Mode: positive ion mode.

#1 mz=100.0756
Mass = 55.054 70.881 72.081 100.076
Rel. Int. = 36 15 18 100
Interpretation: Composition C5H10NO+; not identified further. Retention time: 7.0 min. CE 50.
Candidates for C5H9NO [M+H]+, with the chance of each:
- 1-Formylpyrrolidine, O=CN1CCCC1, p=0.35
- 3-propan-2-ylaziridin-2-one, CC(C)C1NC1=O, p=0.08
- 3-ethyl-3-methylaziridin-2-one, CCC1(C)NC1=O, p=0.04
- other, p=0.53
Peak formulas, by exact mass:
- 100.076 C5H10NO+ precursor
- 72.081 C4H10N+ (CO lost)
- 55.054 C4H7+ (CH3NO lost)

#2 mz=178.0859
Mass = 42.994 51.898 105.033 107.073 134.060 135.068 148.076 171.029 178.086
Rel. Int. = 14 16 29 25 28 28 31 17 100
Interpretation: Composition C10H12NO2+; not identified further. Retention time: 0.8 min. CE 50.
Peak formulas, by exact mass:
- 178.086 C10H12NO2+ precursor
- 148.076 C9H10NO+ (CH2O lost)
- 135.068 C8H9NO+•
- 134.060 C8H8NO+ (C2H4O lost)
- 107.073 C7H9N+•
- 105.033 C7H5O+ (C3H7NO lost)

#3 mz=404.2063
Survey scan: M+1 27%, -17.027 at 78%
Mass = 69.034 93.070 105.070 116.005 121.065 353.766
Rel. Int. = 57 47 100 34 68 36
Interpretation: Ion C22H30NO6+, likely [M+NH4]+ of C22H26O6; structure open. Retention time: 0.8 min. CE 50.
Candidates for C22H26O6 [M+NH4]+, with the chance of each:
- Cc1ccc(C2OC3COC(c4ccc(C)cc4)OC3C(C(O)CO)O2)cc1, p=0.39
- Cc1ccc(C2OCC(C3OC(c4ccc(C)cc4)OC3C(O)CO)O2)cc1, p=0.07
- Cc1cccc(C2OC3COC(c4cccc(C)c4)OC3C(C(O)CO)O2)c1, p=0.05
- Cc1ccc(C2OCC(C(O)C(O)C3COC(c4ccc(C)cc4)O3)O2)cc1, p=0.05
- other, p=0.44
Peak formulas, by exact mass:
- 121.065 C8H9O+
- 105.070 C8H9+
- 93.070 C7H9+
- 69.034 C4H5O+

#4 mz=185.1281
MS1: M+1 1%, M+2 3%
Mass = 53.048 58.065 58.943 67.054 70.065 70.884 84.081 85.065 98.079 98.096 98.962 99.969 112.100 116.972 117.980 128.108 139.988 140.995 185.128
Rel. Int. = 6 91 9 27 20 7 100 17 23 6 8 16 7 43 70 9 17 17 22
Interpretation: Composition C9H17N2O2+; not identified further. Retention time: 11.7 min. CE 50.
Peak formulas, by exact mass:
- 185.128 C9H17N2O2+ precursor
- 128.108 C7H14NO+ (C2H3NO lost)
- 98.096 C6H12N+ (C3H5NO2 lost)
- 85.065 C5H9O+
- 84.081 C5H10N+
- 70.065 C4H8N+
- 67.054 C5H7+
- 58.065 C3H8N+

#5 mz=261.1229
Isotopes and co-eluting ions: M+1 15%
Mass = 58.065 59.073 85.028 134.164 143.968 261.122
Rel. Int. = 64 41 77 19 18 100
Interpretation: Composition C14H17N2O3+; not identified further. Retention time: 1.6 min. CE 50.
Peak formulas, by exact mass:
- 261.122 C14H17N2O3+ precursor
- 85.028 C4H5O2+
- 58.065 C3H8N+

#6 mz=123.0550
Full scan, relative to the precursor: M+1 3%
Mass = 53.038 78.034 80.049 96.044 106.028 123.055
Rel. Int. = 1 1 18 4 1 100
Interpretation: Putatively Nicotinamide (C6H6N2O, [M+H]+): NC(=O)c1cccnc1. Retention time: 1.6 min. CE 50.
Peak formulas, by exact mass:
- 123.055 C6H7N2O+ precursor
- 106.028 C6H4NO+ (NH3 lost)
- 96.044 C5H6NO+ (HCN lost)
- 80.049 C5H6N+ (HNCO lost)
- 78.034 C5H4N+ (CH3NO lost)
- 53.038 C4H5+ (C2H2N2O lost)

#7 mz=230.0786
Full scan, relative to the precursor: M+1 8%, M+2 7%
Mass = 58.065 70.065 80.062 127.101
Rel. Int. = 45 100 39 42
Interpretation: Composition C8H17KNO4+; not identified further. Another ion of the same compound would help confirm this. Retention time: 7.9 min. CE 50.
Peak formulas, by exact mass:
- 70.065 C4H8N+
- 58.065 C3H8N+

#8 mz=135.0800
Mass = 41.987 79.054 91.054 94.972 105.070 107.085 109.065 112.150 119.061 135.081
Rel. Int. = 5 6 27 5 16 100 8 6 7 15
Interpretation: Composition C9H11O+; not identified further. Likely class: Benzene and substituted derivatives. Possibly formed in the source. Retention time: 0.8 min. CE 50.
Peak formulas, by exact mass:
- 135.081 C9H11O+ precursor
- 109.065 C7H9O+ (C2H2 lost)
- 107.085 C8H11+ (CO lost)
- 105.070 C8H9+ (CH2O lost)
- 91.054 C7H7+ (C2H4O lost)
- 79.054 C6H7+ (C3H4O lost)

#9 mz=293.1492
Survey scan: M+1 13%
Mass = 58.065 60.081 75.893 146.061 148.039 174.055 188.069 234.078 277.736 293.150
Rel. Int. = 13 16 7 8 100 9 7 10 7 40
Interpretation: Composition C15H21N2O4+; not identified further. Retention time: 1.6 min. CE 50.
Peak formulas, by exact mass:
- 293.150 C15H21N2O4+ precursor
- 174.055 C10H8NO2+
- 148.039 C8H6NO2+
- 60.081 C3H10N+
- 58.065 C3H8N+

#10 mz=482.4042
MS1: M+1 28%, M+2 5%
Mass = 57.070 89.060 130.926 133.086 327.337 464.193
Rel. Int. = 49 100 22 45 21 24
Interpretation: Ion C25H56NO7+, likely [M+NH4]+ of C25H52O7; structure open. Retention time: 0.7 min. CE 50.
Candidates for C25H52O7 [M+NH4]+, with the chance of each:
- CCCCCCCCCCCCCOCCOCCOCCOCCOCCOCCO, p=0.49
- CC(C)CCCCCCCCCCOCCOCCOCCOCCOCCOCCO, p=0.06
- other, p=0.45
Peak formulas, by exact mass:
- 57.070 C4H9+

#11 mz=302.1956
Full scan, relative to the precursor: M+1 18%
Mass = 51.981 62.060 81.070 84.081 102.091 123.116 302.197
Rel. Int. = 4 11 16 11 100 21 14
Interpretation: Composition C15H28NO5+; not identified further. Retention time: 2.1 min. CE 50.
Peak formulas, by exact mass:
- 302.197 C15H28NO5+ precursor
- 123.116 C9H15+
- 102.091 C5H12NO+
- 84.081 C5H10N+
- 81.070 C6H9+
- 62.060 C2H8NO+

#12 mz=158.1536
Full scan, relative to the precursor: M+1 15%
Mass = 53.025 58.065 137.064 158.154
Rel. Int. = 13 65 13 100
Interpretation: Composition C9H20NO+; not identified further. Retention time: 2.7 min. CE 50.
Candidates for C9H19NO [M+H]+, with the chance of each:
- 2,2,6,6-Tetramethyl-4-piperidinol, CC1(C)CC(O)CC(C)(C)N1, p=0.28
- other, p=0.72
Peak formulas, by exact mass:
- 158.154 C9H20NO+ precursor
- 58.065 C3H8N+

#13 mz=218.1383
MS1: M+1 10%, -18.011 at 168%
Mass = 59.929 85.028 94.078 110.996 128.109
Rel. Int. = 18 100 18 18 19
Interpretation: Composition C10H20NO4+; not identified further. Retention time: 4.7 min. CE 50.
Peak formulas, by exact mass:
- 85.028 C4H5O2+

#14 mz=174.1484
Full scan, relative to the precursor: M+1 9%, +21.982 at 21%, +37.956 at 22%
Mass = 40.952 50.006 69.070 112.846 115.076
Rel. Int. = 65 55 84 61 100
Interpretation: Composition C9H20NO2+; not identified further. Retention time: 4.0 min. CE 50.
Peak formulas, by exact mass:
- 115.076 C6H11O2+ (C3H9N lost)
- 69.070 C5H9+

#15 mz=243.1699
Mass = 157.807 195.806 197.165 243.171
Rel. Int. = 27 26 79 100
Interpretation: Composition C12H23N2O3+; not identified further. Likely class: Carboxylic acids and derivatives. Retention time: 5.0 min. CE 50.
Peak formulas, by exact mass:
- 243.171 C12H23N2O3+ precursor
- 197.165 C11H21N2O+ (CH2O2 lost)

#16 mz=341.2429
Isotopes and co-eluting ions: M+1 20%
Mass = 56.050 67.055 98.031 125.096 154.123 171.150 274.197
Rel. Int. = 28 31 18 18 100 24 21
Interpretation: Best ion formula, uncertain: C18H33N2O4+. Retention time: 1.5 min. CE 50.
Peak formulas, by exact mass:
- 171.150 C9H19N2O+
- 154.123 C9H16NO+
- 125.096 C8H13O+
- 67.055 C5H7+
- 56.050 C3H6N+

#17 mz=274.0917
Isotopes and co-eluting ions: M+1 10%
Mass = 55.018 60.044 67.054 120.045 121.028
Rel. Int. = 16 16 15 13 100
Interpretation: Composition C11H16NO7+; not identified further. Retention time: 10.8 min. CE 50.
Candidates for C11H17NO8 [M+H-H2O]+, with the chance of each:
- 5-N-Acetyl-2-deoxy-2,3-didehydro-neuraminic acid, CC(=O)NC1C(O)C=C(C(=O)O)OC1C(O)C(O)CO, p=0.30
- other, p=0.70
Peak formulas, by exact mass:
- 121.028 C7H5O2+
- 120.045 C7H6NO+
- 67.054 C5H7+
- 60.044 C2H6NO+
- 55.018 C3H3O+

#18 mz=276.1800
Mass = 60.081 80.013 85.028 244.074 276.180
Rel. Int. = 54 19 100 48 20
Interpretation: Composition C13H26NO5+; not identified further. Retention time: 2.9 min. CE 50.
Peak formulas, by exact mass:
- 276.180 C13H26NO5+ precursor
- 85.028 C4H5O2+
- 80.013 C4H2NO+
- 60.081 C3H10N+

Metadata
Source: Homo sapiens (uninfected)
MS platform: Thermo Orbitrap Exploris 240
Health: uninfected
Material: red blood cells
Time: 8 h
Treatment: vehicle (DMSO)
This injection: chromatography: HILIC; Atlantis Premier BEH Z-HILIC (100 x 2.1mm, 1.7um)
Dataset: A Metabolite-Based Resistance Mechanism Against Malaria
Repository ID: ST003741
